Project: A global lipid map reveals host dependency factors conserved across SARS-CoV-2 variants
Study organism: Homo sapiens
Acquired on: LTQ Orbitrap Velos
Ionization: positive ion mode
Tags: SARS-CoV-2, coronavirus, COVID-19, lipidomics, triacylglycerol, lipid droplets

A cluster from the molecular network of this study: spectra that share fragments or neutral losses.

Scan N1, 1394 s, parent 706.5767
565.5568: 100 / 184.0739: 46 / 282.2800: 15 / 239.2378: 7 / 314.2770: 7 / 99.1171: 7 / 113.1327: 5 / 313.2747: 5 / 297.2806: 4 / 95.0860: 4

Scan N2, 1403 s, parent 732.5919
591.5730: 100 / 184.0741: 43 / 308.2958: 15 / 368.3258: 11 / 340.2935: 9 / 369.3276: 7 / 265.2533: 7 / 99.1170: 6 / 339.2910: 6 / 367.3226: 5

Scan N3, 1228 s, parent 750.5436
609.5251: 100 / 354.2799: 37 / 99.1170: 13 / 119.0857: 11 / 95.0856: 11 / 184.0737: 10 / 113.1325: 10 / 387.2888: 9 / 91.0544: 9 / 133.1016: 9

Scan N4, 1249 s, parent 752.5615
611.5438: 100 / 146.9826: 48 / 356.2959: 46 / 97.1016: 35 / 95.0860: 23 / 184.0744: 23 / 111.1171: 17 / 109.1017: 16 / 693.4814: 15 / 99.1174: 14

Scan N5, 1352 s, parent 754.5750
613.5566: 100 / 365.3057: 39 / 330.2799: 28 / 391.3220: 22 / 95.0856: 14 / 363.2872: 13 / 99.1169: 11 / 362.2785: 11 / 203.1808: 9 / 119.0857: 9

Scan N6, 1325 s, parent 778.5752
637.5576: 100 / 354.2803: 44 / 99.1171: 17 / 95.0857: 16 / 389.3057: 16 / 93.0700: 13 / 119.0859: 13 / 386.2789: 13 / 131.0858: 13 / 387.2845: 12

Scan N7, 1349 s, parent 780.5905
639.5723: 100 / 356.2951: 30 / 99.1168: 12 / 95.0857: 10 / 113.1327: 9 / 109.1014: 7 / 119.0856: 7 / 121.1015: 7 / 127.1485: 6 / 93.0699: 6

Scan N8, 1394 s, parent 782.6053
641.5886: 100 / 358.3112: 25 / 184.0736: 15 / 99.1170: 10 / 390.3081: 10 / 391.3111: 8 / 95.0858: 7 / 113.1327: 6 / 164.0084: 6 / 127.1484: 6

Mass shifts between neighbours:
N6 vs N3: delta m/z 28.0316, +C2H4
N7 vs N6: delta m/z 2.0153, +H2
N6 vs N5: delta m/z 24.0002, +C2
N8 vs N6: delta m/z 4.0301, +H4
N4 vs N3: delta m/z 2.0178, +H2
N8 vs N2: delta m/z 50.0134, +C4H2
N8 vs N1: delta m/z 76.0286, +C6H4

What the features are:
N6: Fragments: 637.5576 C43H73O3+, 354.2803 C24H36NO+, 99.1171 C7H15+, 95.0857 C7H11+. Likely formula C45H80NO7P ([M+H]+, ion C45H81NO7P+). Class: Glycerophospholipids.
N3: Peaks explained: 354.2799 C24H36NO+, 99.1170 C7H15+. Composition C43H77NO7P+; not identified further.
N7: Lipid PE O-40:5 (C45H82NO7P, [M+H]+); chains and positions are not fixed.
N5: Likely formula C43H80NO7P ([M+H]+, ion C43H81NO7P+).
N8: Composition C45H85NO7P+; not identified further.
N4: Composition C43H79NO7P+; not identified further. Class: Glycerophospholipids.
N2: Peaks explained: 591.5730 C39H75O3+, 339.2910 C21H39O3+, 308.2958 C20H38NO+, 265.2533 C18H33O+, 184.0741 C5H15NO4P+, 99.1170 C7H15+. Composition C41H83NO7P+; not identified further. Class: Glycerophospholipids.
N1: Peaks explained: 565.5568 C37H73O3+, 282.2800 C18H36NO+, 184.0739 C5H15NO4P+. Composition C39H81NO7P+; not identified further.
